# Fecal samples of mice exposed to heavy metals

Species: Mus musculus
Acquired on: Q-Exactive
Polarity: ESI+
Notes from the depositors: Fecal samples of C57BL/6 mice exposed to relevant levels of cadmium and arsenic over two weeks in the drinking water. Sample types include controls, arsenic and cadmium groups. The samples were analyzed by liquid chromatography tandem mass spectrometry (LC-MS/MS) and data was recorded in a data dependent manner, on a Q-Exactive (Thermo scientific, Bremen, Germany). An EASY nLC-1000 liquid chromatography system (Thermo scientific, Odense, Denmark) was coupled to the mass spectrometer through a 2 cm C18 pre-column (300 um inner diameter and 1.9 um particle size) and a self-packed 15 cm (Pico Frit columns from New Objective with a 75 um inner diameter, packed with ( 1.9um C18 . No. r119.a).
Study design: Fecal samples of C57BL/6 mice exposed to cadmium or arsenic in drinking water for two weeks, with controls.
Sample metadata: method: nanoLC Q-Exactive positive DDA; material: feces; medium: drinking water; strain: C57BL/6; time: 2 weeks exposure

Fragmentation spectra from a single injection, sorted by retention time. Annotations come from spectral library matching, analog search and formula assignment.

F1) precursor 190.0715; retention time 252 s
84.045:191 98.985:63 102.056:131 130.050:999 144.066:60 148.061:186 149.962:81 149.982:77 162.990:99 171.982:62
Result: Ion C7H12NO5+, likely [M+H]+ of C7H11NO5; structure open.
Possible structures for C7H11NO5 [M+H]+ (probability): N-acetyl-dl-glutamic acid, CC(=O)NC(CCC(=O)O)C(=O)O: 0.34 | other: 0.66
Peak assignments: 148.061: C5H10NO4+ (loss of C2H2O) | 144.066: C6H10NO3+ (loss of CH2O2) | 130.050: C5H8NO3+ (loss of C2H4O2) | 102.056: C4H8NO2+ (loss of C3H4O3) | 84.045: C4H6NO+

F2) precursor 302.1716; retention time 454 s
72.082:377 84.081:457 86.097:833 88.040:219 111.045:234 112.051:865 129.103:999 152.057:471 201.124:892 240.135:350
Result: The ion is C13H24N3O5+.
Peak assignments: 240.135: C11H18N3O3+ (loss of C2H6O2) | 201.124: C9H17N2O3+ | 152.057: C4H10NO5+ | 129.103: C6H13N2O+ | 112.051: C4H6N3O+ | 111.045: C6H7O2+ | 88.040: C3H6NO2+ | 86.097: C5H12N+ | 84.081: C5H10N+ | 72.082: C4H10N+

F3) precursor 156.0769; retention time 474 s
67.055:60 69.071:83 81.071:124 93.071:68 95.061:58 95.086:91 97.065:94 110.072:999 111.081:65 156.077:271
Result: The ion is C6H10N3O2+.
Peak assignments: 156.077: precursor | 110.072: C5H8N3+ (loss of CH2O2) | 95.061: C5H7N2+ (loss of CH3NO2) | 69.071: C5H9+ (loss of CHN3O2) | 67.055: C5H7+ (loss of CH3N3O2)

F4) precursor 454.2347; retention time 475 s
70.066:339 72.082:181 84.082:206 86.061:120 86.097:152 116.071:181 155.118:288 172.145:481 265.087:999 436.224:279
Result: Best formula C25H31N3O5 as [M+H]+; not identified further.
Peak assignments: 436.224: C25H30N3O4+ (loss of H2O) | 265.087: C17H13O3+ | 172.145: C8H18N3O+ | 155.118: C8H15N2O+ | 116.071: C5H10NO2+ | 86.097: C5H12N+ | 86.061: C4H8NO+ | 84.082: C5H10N+ | 72.082: C4H10N+ | 70.066: C4H8N+

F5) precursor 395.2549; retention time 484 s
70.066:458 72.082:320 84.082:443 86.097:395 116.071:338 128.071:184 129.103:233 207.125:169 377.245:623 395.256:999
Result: Best ion formula, uncertain: C21H35N2O5+.
Peak assignments: 395.256: precursor | 377.245: C21H33N2O4+ (loss of H2O) | 207.125: C9H19O5+ | 129.103: C6H13N2O+ | 128.071: C6H10NO2+ | 116.071: C5H10NO2+ | 86.097: C5H12N+ | 84.082: C5H10N+ | 72.082: C4H10N+ | 70.066: C4H8N+

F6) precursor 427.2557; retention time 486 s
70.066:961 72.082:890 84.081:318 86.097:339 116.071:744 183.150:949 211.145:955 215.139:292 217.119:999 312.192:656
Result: Ion C20H35N4O6+, likely [M+H]+ of C20H34N4O6; structure open.
Peak assignments: 312.192: C15H26N3O4+ | 217.119: C9H17N2O4+ | 215.139: C10H19N2O3+ | 211.145: C11H19N2O2+ | 183.150: C10H19N2O+ | 116.071: C5H10NO2+ | 86.097: C5H12N+ | 84.081: C5H10N+ | 72.082: C4H10N+ | 70.066: C4H8N+

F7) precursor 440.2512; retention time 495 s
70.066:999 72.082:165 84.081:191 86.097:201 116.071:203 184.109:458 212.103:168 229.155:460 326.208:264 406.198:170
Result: Ion C20H34N5O6+, likely [M+H]+ of C20H33N5O6; structure open.
Peak assignments: 326.208: C16H28N3O4+ | 229.155: C11H21N2O3+ | 212.103: C9H14N3O3+ | 184.109: C8H14N3O2+ | 116.071: C5H10NO2+ | 86.097: C5H12N+ | 84.081: C5H10N+ | 72.082: C4H10N+ | 70.066: C4H8N+

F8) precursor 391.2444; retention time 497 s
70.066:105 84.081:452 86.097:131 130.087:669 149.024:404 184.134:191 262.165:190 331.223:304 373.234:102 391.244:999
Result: Ion C18H35N2O7+, likely [M+H]+ of C18H34N2O7; structure open.
Peak assignments: 391.244: precursor | 373.234: C18H33N2O6+ (loss of H2O) | 331.223: C16H31N2O5+ (loss of C2H4O2) | 262.165: C12H24NO5+ | 184.134: C10H18NO2+ | 149.024: C8H5O3+ | 130.087: C6H12NO2+ | 86.097: C5H12N+ | 84.081: C5H10N+ | 70.066: C4H8N+

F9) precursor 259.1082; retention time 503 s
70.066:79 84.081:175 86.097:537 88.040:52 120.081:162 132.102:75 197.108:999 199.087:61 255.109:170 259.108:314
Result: Best ion formula, uncertain: C14H15N2O3+.
Peak assignments: 259.108: precursor | 199.087: C12H11N2O+ (loss of C2H4O2) | 197.108: C13H13N2+ (loss of CH2O3) | 120.081: C8H10N+ | 88.040: C3H6NO2+ | 84.081: C5H10N+ | 70.066: C4H8N+

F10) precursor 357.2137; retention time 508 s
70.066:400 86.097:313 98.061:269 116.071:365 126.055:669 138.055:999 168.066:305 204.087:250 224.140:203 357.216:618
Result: Ion C16H29N4O5+, likely [M+H]+ of C16H28N4O5; structure open.
Possible structures for C16H28N4O5 [M+H]+ (probability): Gln-Leu-Pro, CC(C)CC(NC(=O)C(N)CCC(N)=O)C(=O)N1CCCC1C(=O)O: 0.07 | Leu-Gln-Pro, CC(C)CC(N)C(=O)NC(CCC(N)=O)C(=O)N1CCCC1C(=O)O: 0.04 | Gln-Ile-Pro, CCC(C)C(NC(=O)C(N)CCC(N)=O)C(=O)N1CCCC1C(=O)O: 0.04 | other: 0.85
Peak assignments: 357.216: precursor | 224.140: C11H18N3O2+ | 204.087: C8H14NO5+ | 168.066: C8H10NO3+ | 138.055: C7H8NO2+ | 126.055: C6H8NO2+ | 116.071: C5H10NO2+ | 98.061: C5H8NO+ | 86.097: C5H12N+ | 70.066: C4H8N+

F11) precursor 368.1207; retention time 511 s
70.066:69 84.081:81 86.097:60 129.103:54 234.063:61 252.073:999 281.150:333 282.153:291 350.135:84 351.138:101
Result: Ion C14H18N5O7+, likely [M+H]+ of C14H17N5O7; structure open. Class: Purine nucleosides.
Possible structures for C14H17N5O7 [M+H]+ (probability): O=C(O)CC(Nc1ncnc2c1ncn2C1CC(O)C(CO)O1)C(=O)O (in silico): 0.22 | other: 0.78
Peak assignments: 252.073: C9H10N5O4+ | 129.103: C6H13N2O+ | 86.097: C5H12N+ | 84.081: C5H10N+ | 70.066: C4H8N+

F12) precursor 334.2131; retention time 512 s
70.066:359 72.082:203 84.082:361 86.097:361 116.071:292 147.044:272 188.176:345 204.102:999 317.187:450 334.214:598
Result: Ion C18H28N3O3+, likely [M+H]+ of C18H27N3O3; structure open.
Possible structures for C18H27N3O3 [M+H]+ (probability): CC(=O)NCCCCNCCCNC(=O)C=Cc1ccc(O)cc1 (in silico): 0.12 | CC(=O)NCCCNCCCCNC(=O)C=Cc1ccc(O)cc1 (in silico): 0.08 | other: 0.80
Peak assignments: 334.214: precursor | 317.187: C18H25N2O3+ (loss of NH3) | 204.102: C12H14NO2+ | 188.176: C9H22N3O+ | 147.044: C9H7O2+ | 116.071: C5H10NO2+ | 86.097: C5H12N+ | 84.082: C5H10N+ | 72.082: C4H10N+ | 70.066: C4H8N+

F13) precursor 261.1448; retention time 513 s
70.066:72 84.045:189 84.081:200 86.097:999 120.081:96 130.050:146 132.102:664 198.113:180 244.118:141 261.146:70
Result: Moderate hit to gamma-Glutamylleucine, CC(C)CC(N=C(O)CCC(N)C(=O)O)C(=O)O; C11H20N2O5 as [M+H]+. The formula is firmer than the structure.
Peak assignments: 261.146: precursor | 244.118: C11H18NO5+ (loss of NH3) | 198.113: C10H16NO3+ (loss of CH5NO2) | 132.102: C6H14NO2+ | 130.050: C5H8NO3+ | 86.097: C5H12N+ | 84.045: C4H6NO+

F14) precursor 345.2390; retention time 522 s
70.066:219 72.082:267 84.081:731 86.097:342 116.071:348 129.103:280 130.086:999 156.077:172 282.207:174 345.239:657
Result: Ion C17H33N2O5+, likely [M+H]+ of C17H32N2O5; structure open.
Possible structures for C17H32N2O5 [M+H]+ (probability): NCCCCC(NC(=O)CCCCCCCCCC(=O)O)C(=O)O (in silico): 0.07 | NC(CCCCNC(=O)CCCCCCCCCC(=O)O)C(=O)O (in silico): 0.03 | other: 0.90
Peak assignments: 345.239: precursor | 282.207: C16H28NO3+ (loss of CH5NO2) | 130.086: C6H12NO2+ | 129.103: C6H13N2O+ | 116.071: C5H10NO2+ | 86.097: C5H12N+ | 84.081: C5H10N+ | 72.082: C4H10N+ | 70.066: C4H8N+

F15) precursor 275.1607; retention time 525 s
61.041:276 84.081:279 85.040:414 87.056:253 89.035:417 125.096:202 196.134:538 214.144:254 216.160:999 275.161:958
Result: Best ion formula, uncertain: C12H23N2O5+.
Peak assignments: 275.161: precursor | 216.160: C11H22NO3+ (loss of CHNO2) | 214.144: C11H20NO3+ (loss of CH3NO2) | 196.134: C11H18NO2+ (loss of CH5NO3) | 125.096: C8H13O+ | 89.035: C2H5N2O2+ | 87.056: C3H7N2O+ | 85.040: C3H5N2O+ | 84.081: C5H10N+

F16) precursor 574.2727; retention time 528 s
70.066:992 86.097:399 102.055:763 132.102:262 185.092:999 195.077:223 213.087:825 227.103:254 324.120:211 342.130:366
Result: Ion C24H40N5O11+, likely [M+H]+ of C24H39N5O11; structure open.
Peak assignments: 342.130: C14H20N3O7+ | 324.120: C14H18N3O6+ | 227.103: C10H15N2O4+ | 213.087: C9H13N2O4+ | 195.077: C9H11N2O3+ | 185.092: C8H13N2O3+ | 132.102: C6H14NO2+ | 102.055: C4H8NO2+ | 86.097: C5H12N+ | 70.066: C4H8N+

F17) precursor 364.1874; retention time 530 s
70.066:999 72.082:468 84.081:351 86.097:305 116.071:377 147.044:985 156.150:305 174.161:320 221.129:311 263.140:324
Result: Ion C18H26N3O5+, likely [M+H]+ of C18H25N3O5; structure open.
Peak assignments: 263.140: C14H19N2O3+ | 221.129: C12H17N2O2+ | 174.161: C8H20N3O+ | 156.150: C8H18N3+ | 147.044: C9H7O2+ | 116.071: C5H10NO2+ | 86.097: C5H12N+ | 84.081: C5H10N+ | 72.082: C4H10N+ | 70.066: C4H8N+

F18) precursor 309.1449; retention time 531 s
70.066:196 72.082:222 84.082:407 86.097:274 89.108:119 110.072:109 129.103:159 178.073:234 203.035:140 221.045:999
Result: Best ion formula, uncertain: C15H21N2O5+.
Peak assignments: 221.045: C11H9O5+ (loss of C4H12N2) | 129.103: C6H13N2O+ | 89.108: C4H13N2+ | 86.097: C5H12N+ | 84.082: C5H10N+ | 72.082: C4H10N+ | 70.066: C4H8N+

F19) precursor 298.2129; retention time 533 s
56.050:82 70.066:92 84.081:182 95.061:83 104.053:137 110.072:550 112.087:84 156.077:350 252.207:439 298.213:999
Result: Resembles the [M+H]+ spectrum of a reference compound (CCCCCCCCC(=O)NC(Cc1c[nH]cn1)C(=O)O, m/z 296.1969); the precursor differs by +H2. 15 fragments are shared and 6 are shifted. Ion C15H28N3O3+, neutral C15H27N3O3. Treat the relationship as a lead only.
Peak assignments: 298.213: precursor | 252.207: C14H26N3O+ (loss of CH2O2) | 156.077: C6H10N3O2+ | 112.087: C5H10N3+ | 110.072: C5H8N3+ | 95.061: C5H7N2+ | 84.081: C5H10N+ | 70.066: C4H8N+ | 56.050: C3H6N+

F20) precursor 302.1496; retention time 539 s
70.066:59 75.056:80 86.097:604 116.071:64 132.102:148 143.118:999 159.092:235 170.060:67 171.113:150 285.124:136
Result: The ion is C16H20N3O3+.
Peak assignments: 285.124: C16H17N2O3+ (loss of NH3) | 171.113: C8H15N2O2+ | 170.060: C11H8NO+ | 159.092: C10H11N2+ | 143.118: C7H15N2O+ | 132.102: C6H14NO2+ | 116.071: C5H10NO2+ | 86.097: C5H12N+ | 75.056: C2H7N2O+ | 70.066: C4H8N+

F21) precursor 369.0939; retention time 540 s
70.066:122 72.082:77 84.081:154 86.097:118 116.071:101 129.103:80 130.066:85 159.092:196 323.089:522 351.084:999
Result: Formula only (level 4): C15H16N2O9, [M+H]+.
Peak assignments: 351.084: C15H15N2O8+ (loss of H2O) | 323.089: C14H15N2O7+ (loss of CH2O2) | 159.092: C10H11N2+ | 130.066: C9H8N+ | 116.071: C5H10NO2+ | 86.097: C5H12N+ | 84.081: C5H10N+ | 72.082: C4H10N+ | 70.066: C4H8N+

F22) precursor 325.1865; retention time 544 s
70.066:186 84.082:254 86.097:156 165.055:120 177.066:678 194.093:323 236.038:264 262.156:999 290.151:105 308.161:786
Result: The ion is C15H25N4O4+.
Peak assignments: 308.161: C15H22N3O4+ (loss of NH3) | 290.151: C15H20N3O3+ (loss of H2O + NH3) | 262.156: C14H20N3O2+ (loss of CH5NO2) | 194.093: C9H12N3O2+ | 177.066: C9H9N2O2+ | 165.055: C9H9O3+ | 86.097: C5H12N+ | 84.082: C5H10N+ | 70.066: C4H8N+

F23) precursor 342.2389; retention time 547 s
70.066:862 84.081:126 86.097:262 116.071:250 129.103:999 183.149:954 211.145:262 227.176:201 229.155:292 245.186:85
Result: The ion is C17H32N3O4+.
Peak assignments: 245.186: C12H25N2O3+ (loss of C5H7NO) | 229.155: C11H21N2O3+ | 227.176: C12H23N2O2+ | 211.145: C11H19N2O2+ | 183.149: C10H19N2O+ | 129.103: C6H13N2O+ | 116.071: C5H10NO2+ | 86.097: C5H12N+ | 84.081: C5H10N+ | 70.066: C4H8N+

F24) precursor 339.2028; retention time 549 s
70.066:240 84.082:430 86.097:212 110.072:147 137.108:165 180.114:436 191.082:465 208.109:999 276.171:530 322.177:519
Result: Best ion formula, uncertain: C16H27N4O4+.
Peak assignments: 322.177: C16H24N3O4+ (loss of NH3) | 276.171: C15H22N3O2+ (loss of CH5NO2) | 208.109: C10H14N3O2+ | 191.082: C10H11N2O2+ | 180.114: C9H14N3O+ | 137.108: C8H13N2+ | 110.072: C5H8N3+ | 86.097: C5H12N+ | 84.082: C5H10N+ | 70.066: C4H8N+

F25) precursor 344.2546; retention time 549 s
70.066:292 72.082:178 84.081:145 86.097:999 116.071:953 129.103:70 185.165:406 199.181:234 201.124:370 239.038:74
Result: Ion C17H34N3O4+, likely [M+H]+ of C17H33N3O4; structure open.
Peak assignments: 201.124: C9H17N2O3+ | 199.181: C11H23N2O+ | 185.165: C10H21N2O+ | 129.103: C6H13N2O+ | 116.071: C5H10NO2+ | 86.097: C5H12N+ | 84.081: C5H10N+ | 72.082: C4H10N+ | 70.066: C4H8N+

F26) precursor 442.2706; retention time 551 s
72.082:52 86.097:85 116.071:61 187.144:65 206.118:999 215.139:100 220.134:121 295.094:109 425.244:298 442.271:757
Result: The ion is C25H36N3O4+.
Possible structures for C25H35N3O4 [M+H]+ (probability): NCCCCN(CCCNC(=O)CCc1ccc(O)cc1)C(=O)CCc1ccc(O)cc1 (in silico): 0.04 | NCCCN(CCCCNC(=O)CCc1ccc(O)cc1)C(=O)CCc1ccc(O)cc1 (in silico): 0.04 | O=C(CCc1ccc(O)cc1)NCCCCNCCCNC(=O)CCc1ccc(O)cc1 (in silico): 0.03 | other: 0.89
Peak assignments: 442.271: precursor | 425.244: C25H33N2O4+ (loss of NH3) | 220.134: C13H18NO2+ | 215.139: C10H19N2O3+ | 206.118: C12H16NO2+ | 187.144: C9H19N2O2+ | 116.071: C5H10NO2+ | 86.097: C5H12N+ | 72.082: C4H10N+

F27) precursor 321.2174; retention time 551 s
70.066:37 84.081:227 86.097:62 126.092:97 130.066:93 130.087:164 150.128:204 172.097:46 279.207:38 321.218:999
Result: C18H29N2O3+ fits the precursor and fragments; [M+H]+ of C18H28N2O3. Structure not assigned.
Peak assignments: 321.218: precursor | 279.207: C16H27N2O2+ (loss of C2H2O) | 172.097: C8H14NO3+ | 150.128: C10H16N+ | 130.087: C6H12NO2+ | 130.066: C9H8N+ | 126.092: C7H12NO+ | 86.097: C5H12N+ | 84.081: C5H10N+ | 70.066: C4H8N+

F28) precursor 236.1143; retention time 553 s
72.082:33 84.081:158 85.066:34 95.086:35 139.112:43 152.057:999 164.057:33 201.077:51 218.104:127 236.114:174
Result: Ion C10H14N5O2+, likely [M+H]+ of C10H13N5O2; structure open.
Peak assignments: 236.114: precursor | 218.104: C10H12N5O+ (loss of H2O) | 201.077: C10H9N4O+ (loss of H2O + NH3) | 152.057: C5H6N5O+ (loss of C5H8O) | 84.081: C5H10N+

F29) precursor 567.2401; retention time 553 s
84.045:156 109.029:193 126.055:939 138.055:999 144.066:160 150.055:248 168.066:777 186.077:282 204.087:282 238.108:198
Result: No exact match. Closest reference: (NAG)(DAM)-None, CC(=O)NC1C(OC2C(COC(C)=O)OC(O)C(NC(C)=O)C2OC(C)C(=O)O)OC(CO)C(O)C1O ([M+H]+ 539.2083), shifted by +28.0313 (+C2H4). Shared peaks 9, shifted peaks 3. That gives C23H38N2O14 ([M+H]+). The scaffold is a hypothesis.
Peak assignments: 238.108: C12H16NO4+ | 204.087: C8H14NO5+ | 186.077: C8H12NO4+ | 168.066: C8H10NO3+ | 150.055: C8H8NO2+ | 144.066: C6H10NO3+ | 138.055: C7H8NO2+ | 126.055: C6H8NO2+

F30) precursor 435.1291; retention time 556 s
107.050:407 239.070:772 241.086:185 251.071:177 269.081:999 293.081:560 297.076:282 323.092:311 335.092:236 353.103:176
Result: The ion is best explained as C21H23O10+.
Peak assignments: 353.103: C20H17O6+ (loss of CH6O4) | 335.092: C20H15O5+ | 323.092: C19H15O5+ | 297.076: C17H13O5+ | 293.081: C18H13O4+ | 269.081: C16H13O4+ | 251.071: C16H11O3+ | 241.086: C15H13O3+ | 239.070: C15H11O3+ | 107.050: C7H7O+
